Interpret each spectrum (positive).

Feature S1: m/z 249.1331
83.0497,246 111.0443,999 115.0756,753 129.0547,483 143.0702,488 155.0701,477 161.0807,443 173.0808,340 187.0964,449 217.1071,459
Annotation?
Ion C11H21O6+, likely [M+H]+ of C11H20O6; structure open. Elutes at 283 s.
Possible structures for C11H20O6 [M+H]+ (probability): 6-O-[2-(2-hydroxyethoxy)ethyl] 1-O-methyl hexanedioate, COC(=O)CCCCC(=O)OCCOCCO (in silico) 0.13; O=C(O)CCCCCC(=O)OCCOCCO (in silico) 0.04; none of these 0.83
Peak formulas, by exact mass: m/z 83.0497 C5H7O+; m/z 111.0443 C6H7O2+; m/z 115.0756 C6H11O2+; m/z 129.0547 C6H9O3+; m/z 143.0702 C7H11O3+; m/z 155.0701 C8H11O3+; m/z 161.0807 C7H13O4+; m/z 173.0808 C8H13O4+; m/z 187.0964 C9H15O4+; m/z 217.1071 C10H17O5+

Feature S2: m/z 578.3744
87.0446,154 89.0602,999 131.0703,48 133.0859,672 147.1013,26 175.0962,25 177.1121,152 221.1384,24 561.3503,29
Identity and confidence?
Ion C25H56NO13+, likely [M+NH4]+ of C25H52O13; structure open. Elutes at 284 s.
Possible structures for C25H52O13 [M+NH4]+ (probability): COCCOCCOCCOCCOCCOCCOCCOCCOCCOCCOCCOCCO 0.30; CC(O)COCCOCCOCCOCCOCCOCCOCCOCCOCCOCCOCCO 0.13; OCCCOCCOCCOCCOCCOCCOCCOCCOCCOCCOCCOCCO (in silico) 0.04; none of these 0.53
Peak formulas, by exact mass: m/z 87.0446 C4H7O2+; m/z 89.0602 C4H9O2+; m/z 131.0703 C6H11O3+; m/z 133.0859 C6H13O3+; m/z 177.1121 C8H17O4+

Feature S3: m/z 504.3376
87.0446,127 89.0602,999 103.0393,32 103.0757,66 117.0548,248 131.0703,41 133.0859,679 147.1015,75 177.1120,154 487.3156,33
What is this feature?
Ion C22H50NO11+, likely [M+NH4]+ of C22H46O11; structure open. Likely class: Organooxygen compounds. Elutes at 285 s.
Possible structures for C22H46O11 [M+NH4]+ (probability): CC(O)COC(C)COCCOCCOCCOCCOCCOCCOCCOCCO (in silico) 0.09; CC(CO)OCC(C)OCCOCCOCCOCCOCCOCCOCCOCCO (in silico) 0.05; none of these 0.86
Peak formulas, by exact mass: m/z 87.0446 C4H7O2+; m/z 89.0602 C4H9O2+; m/z 103.0757 C5H11O2+; m/z 117.0548 C5H9O3+; m/z 131.0703 C6H11O3+; m/z 133.0859 C6H13O3+; m/z 147.1015 C7H15O3+; m/z 177.1120 C8H17O4+

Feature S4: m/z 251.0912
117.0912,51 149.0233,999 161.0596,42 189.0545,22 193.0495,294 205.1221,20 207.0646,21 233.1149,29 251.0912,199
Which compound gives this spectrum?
Composition C13H15O5+; not identified further. Elutes at 286 s.
Possible structures for C13H16O6 [M+H-H2O]+ (probability): CC(O)COC(=O)c1ccccc1C(=O)OCCO 0.30; none of these 0.70
Peak formulas, by exact mass: m/z 149.0233 C8H5O3+; m/z 161.0596 C10H9O2+; m/z 193.0495 C10H9O4+; m/z 251.0912 C13H15O5+ (precursor)

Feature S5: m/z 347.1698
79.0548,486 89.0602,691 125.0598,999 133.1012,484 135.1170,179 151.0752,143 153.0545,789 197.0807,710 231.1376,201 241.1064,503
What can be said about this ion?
Ion C16H27O8+, likely [M+H]+ of C16H26O8; structure open. Elutes at 288 s.
Possible structures for C16H26O8 [M+H]+ (probability): CC(=CC=C(C)C(=O)OCCOCCO)C(=O)OCCOCCO (in silico) 0.05; O=C(OCCOCCO)C1CC=CCC1C(=O)OCCOCCO (in silico) 0.05; CC(=CC=C(C)C(=O)OCCOCCOCCOCCO)C(=O)O 0.04; none of these 0.86
Peak formulas, by exact mass: m/z 79.0548 C6H7+; m/z 89.0602 C4H9O2+; m/z 125.0598 C7H9O2+; m/z 133.1012 C10H13+; m/z 135.1170 C10H15+; m/z 151.0752 C9H11O2+; m/z 153.0545 C8H9O3+; m/z 197.0807 C10H13O4+; m/z 231.1376 C15H19O2+

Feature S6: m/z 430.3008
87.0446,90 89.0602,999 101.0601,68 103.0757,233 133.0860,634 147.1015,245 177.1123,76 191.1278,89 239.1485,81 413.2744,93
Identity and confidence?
Ion C19H44NO9+, likely [M+NH4]+ of C19H40O9; structure open. Likely class: Organooxygen compounds. Elutes at 291 s.
Peak formulas, by exact mass: m/z 87.0446 C4H7O2+; m/z 89.0602 C4H9O2+; m/z 101.0601 C5H9O2+; m/z 103.0757 C5H11O2+; m/z 133.0860 C6H13O3+; m/z 147.1015 C7H15O3+; m/z 177.1123 C8H17O4+; m/z 191.1278 C9H19O4+; m/z 239.1485 C10H23O6+; m/z 413.2744 C19H41O9+

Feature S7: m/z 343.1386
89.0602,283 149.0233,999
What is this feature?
Ion C16H23O8+, likely [M+H]+ of C16H22O8; structure open. Elutes at 292 s.
Possible structures for C16H22O8 [M+H]+ (probability): bis[2-(2-hydroxyethoxy)ethyl] benzene-1,2-dicarboxylate, O=C(OCCOCCO)c1ccccc1C(=O)OCCOCCO 0.35; none of these 0.65
Peak formulas, by exact mass: m/z 89.0602 C4H9O2+; m/z 149.0233 C8H5O3+

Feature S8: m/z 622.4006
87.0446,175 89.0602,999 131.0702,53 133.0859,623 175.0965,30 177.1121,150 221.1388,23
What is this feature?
Ion C27H60NO14+, likely [M+NH4]+ of C27H56O14; structure open. Likely class: Organooxygen compounds. Elutes at 293 s.
Possible structures for C27H56O14 [M+NH4]+ (probability): COCCOCCOCCOCCOCCOCCOCCOCCOCCOCCOCCOCCOCCO 0.30; CC(O)COCCOCCOCCOCCOCCOCCOCCOCCOCCOCCOCCOCCO (in silico) 0.04; none of these 0.66
Peak formulas, by exact mass: m/z 87.0446 C4H7O2+; m/z 89.0602 C4H9O2+; m/z 131.0702 C6H11O3+; m/z 133.0859 C6H13O3+; m/z 177.1121 C8H17O4+

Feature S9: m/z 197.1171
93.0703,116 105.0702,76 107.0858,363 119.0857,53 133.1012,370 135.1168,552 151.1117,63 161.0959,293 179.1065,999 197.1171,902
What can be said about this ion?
Putatively Loliolide (C11H16O3, [M+H]+): CC1(C)CC(O)CC2(C)OC(=O)C=C12. Elutes at 293 s.
Peak formulas, by exact mass: m/z 93.0703 C7H9+; m/z 105.0702 C8H9+; m/z 107.0858 C8H11+; m/z 119.0857 C9H11+; m/z 133.1012 C10H13+; m/z 135.1168 C10H15+; m/z 151.1117 C10H15O+; m/z 161.0959 C11H13O+; m/z 179.1065 C11H15O2+; m/z 197.1171 C11H17O3+ (precursor)

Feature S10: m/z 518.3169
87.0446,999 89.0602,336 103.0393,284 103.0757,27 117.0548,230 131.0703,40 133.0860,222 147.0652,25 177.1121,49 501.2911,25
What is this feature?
Ion C22H48NO12+, likely [M+NH4]+ of C22H44O12; structure open. Likely class: Carboxylic acids and derivatives. Elutes at 294 s.
Possible structures for C22H44O12 [M+NH4]+ (probability): COC(=O)CCOCCOCCOCCOCCOCCOCCOCCOCCOCCO 0.25; COCCOCCOCCOCCOCCOCCOCCOCCOCCOCC(=O)OC 0.07; CCOC(=O)COCCOCCOCCOCCOCCOCCOCCOCCOCCO (in silico) 0.04; none of these 0.64
Peak formulas, by exact mass: m/z 87.0446 C4H7O2+; m/z 89.0602 C4H9O2+; m/z 103.0393 C4H7O3+; m/z 117.0548 C5H9O3+; m/z 131.0703 C6H11O3+; m/z 133.0860 C6H13O3+; m/z 177.1121 C8H17O4+

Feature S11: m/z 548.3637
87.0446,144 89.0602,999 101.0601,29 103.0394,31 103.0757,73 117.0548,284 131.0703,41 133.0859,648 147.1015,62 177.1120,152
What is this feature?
Ion C24H54NO12+, likely [M+NH4]+ of C24H50O12; structure open. Likely class: Organooxygen compounds. Elutes at 295 s.
Peak formulas, by exact mass: m/z 87.0446 C4H7O2+; m/z 89.0602 C4H9O2+; m/z 103.0757 C5H11O2+; m/z 117.0548 C5H9O3+; m/z 131.0703 C6H11O3+; m/z 133.0859 C6H13O3+; m/z 147.1015 C7H15O3+; m/z 177.1120 C8H17O4+

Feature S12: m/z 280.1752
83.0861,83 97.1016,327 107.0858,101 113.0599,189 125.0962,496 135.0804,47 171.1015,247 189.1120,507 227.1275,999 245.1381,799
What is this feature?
Ion C12H26NO6+, likely [M+NH4]+ of C12H22O6; structure open. Elutes at 295 s.
Peak formulas, by exact mass: m/z 83.0861 C6H11+; m/z 97.1016 C7H13+; m/z 107.0858 C8H11+; m/z 113.0599 C6H9O2+; m/z 125.0962 C8H13O+; m/z 135.0804 C9H11O+; m/z 171.1015 C9H15O3+; m/z 189.1120 C9H17O4+; m/z 227.1275 C12H19O4+; m/z 245.1381 C12H21O5+

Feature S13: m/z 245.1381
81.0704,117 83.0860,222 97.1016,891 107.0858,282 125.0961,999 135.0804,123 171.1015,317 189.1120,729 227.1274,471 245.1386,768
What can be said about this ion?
Level 3: related to the [M+H]+ ion of Diethyl 2-methyl-3-oxosuccinate, CCOC(=O)C(=O)C(C)C(=O)OCC, with +C3H6 (+42.0470 Da). Likely C12H20O5, observed as [M+H]+. The formula is firmer than the structure. May be an in-source fragment of S12. Elutes at 298 s.
Peak formulas, by exact mass: m/z 81.0704 C6H9+; m/z 83.0860 C6H11+; m/z 97.1016 C7H13+; m/z 107.0858 C8H11+; m/z 125.0961 C8H13O+; m/z 135.0804 C9H11O+; m/z 171.1015 C9H15O3+; m/z 189.1120 C9H17O4+; m/z 245.1386 C12H21O5+ (precursor)

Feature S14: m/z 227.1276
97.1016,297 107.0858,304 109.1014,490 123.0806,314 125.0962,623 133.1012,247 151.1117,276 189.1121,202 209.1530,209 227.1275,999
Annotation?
Composition C12H19O4+; not identified further. Elutes at 300 s.
Peak formulas, by exact mass: m/z 97.1016 C7H13+; m/z 107.0858 C8H11+; m/z 109.1014 C8H13+; m/z 123.0806 C8H11O+; m/z 125.0962 C8H13O+; m/z 133.1012 C10H13+; m/z 151.1117 C10H15O+; m/z 189.1121 C9H17O4+; m/z 227.1275 C12H19O4+ (precursor)

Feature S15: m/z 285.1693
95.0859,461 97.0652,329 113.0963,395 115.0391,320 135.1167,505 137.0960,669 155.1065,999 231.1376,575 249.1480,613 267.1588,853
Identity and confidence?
Ion C15H25O5+, likely [M+H]+ of C15H24O5; structure open. Elutes at 300 s.
Peak formulas, by exact mass: m/z 95.0859 C7H11+; m/z 97.0652 C6H9O+; m/z 113.0963 C7H13O+; m/z 115.0391 C5H7O3+; m/z 135.1167 C10H15+; m/z 137.0960 C9H13O+; m/z 155.1065 C9H15O2+; m/z 231.1376 C15H19O2+; m/z 267.1588 C15H23O4+

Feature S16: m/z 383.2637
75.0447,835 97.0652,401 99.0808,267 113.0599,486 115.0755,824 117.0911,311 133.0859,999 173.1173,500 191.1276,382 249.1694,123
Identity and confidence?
Ion C18H39O8+, likely [M+H]+ of C18H38O8; structure open. Likely class: Organooxygen compounds. Elutes at 301 s.
Peak formulas, by exact mass: m/z 75.0447 C3H7O2+; m/z 97.0652 C6H9O+; m/z 99.0808 C6H11O+; m/z 113.0599 C6H9O2+; m/z 115.0755 C6H11O2+; m/z 117.0911 C6H13O2+; m/z 133.0859 C6H13O3+; m/z 173.1173 C9H17O3+; m/z 191.1276 C9H19O4+; m/z 249.1694 C12H25O5+

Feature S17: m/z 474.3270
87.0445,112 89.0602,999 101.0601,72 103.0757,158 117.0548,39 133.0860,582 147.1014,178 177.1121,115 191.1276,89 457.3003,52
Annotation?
Ion C21H48NO10+, likely [M+NH4]+ of C21H44O10; structure open. Likely class: Organooxygen compounds. Elutes at 302 s.
Possible structures for C21H44O10 [M+NH4]+ (probability): CCOCCOCCOCCOCCOCCOCCOCCOCCOCCOC 0.12; none of these 0.88
Peak formulas, by exact mass: m/z 87.0445 C4H7O2+; m/z 89.0602 C4H9O2+; m/z 101.0601 C5H9O2+; m/z 103.0757 C5H11O2+; m/z 133.0860 C6H13O3+; m/z 147.1014 C7H15O3+; m/z 177.1121 C8H17O4+; m/z 191.1276 C9H19O4+; m/z 457.3003 C21H45O10+

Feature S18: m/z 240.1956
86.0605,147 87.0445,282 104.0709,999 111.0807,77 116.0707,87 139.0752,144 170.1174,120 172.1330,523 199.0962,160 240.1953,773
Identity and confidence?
Ion C14H26NO2+, likely [M+H]+ of C14H25NO2; structure open. Elutes at 303 s.
Possible structures for C14H25NO2 [M+H]+ (probability): CC(C)=CCN(CC=C(C)C)CCCC(=O)O (in silico) 0.11; none of these 0.89
Peak formulas, by exact mass: m/z 86.0605 C4H8NO+; m/z 87.0445 C4H7O2+; m/z 104.0709 C4H10NO2+; m/z 111.0807 C7H11O+; m/z 116.0707 C5H10NO2+; m/z 139.0752 C8H11O2+; m/z 170.1174 C9H16NO2+; m/z 172.1330 C9H18NO2+; m/z 240.1953 C14H26NO2+ (precursor)

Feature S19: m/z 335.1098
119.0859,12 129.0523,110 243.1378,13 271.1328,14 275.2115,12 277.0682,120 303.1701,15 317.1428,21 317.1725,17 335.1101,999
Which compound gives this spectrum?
Ion C15H20NaO7+, likely [M+Na]+ of C15H20O7; structure open. Elutes at 305 s.
Peak formulas, by exact mass: m/z 119.0859 C9H11+; m/z 129.0523 C4H10NaO3+; m/z 277.0682 C12H14NaO6+; m/z 335.1101 C15H20NaO7+ (precursor)

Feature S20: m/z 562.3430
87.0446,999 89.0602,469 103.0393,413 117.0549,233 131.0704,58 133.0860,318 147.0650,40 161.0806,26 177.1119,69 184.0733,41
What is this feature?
Ion C24H52NO13+, likely [M+NH4]+ of C24H48O13; structure open. Elutes at 305 s.
Possible structures for C24H48O13 [M+NH4]+ (probability): CC(=O)OCCOCCOCCOCCOCCOCCOCCOCCOCCOCCOCCO (in silico) 0.22; none of these 0.78
Peak formulas, by exact mass: m/z 87.0446 C4H7O2+; m/z 89.0602 C4H9O2+; m/z 103.0393 C4H7O3+; m/z 117.0549 C5H9O3+; m/z 131.0704 C6H11O3+; m/z 133.0860 C6H13O3+; m/z 147.0650 C6H11O4+; m/z 177.1119 C8H17O4+

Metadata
Source given for the study: environmental samples
Mass spectrometer: Q Exactive
Preparation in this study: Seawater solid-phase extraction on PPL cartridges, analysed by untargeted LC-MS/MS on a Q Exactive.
Extract: PPL solid-phase extraction
Material: coastal sea water DOM
Project: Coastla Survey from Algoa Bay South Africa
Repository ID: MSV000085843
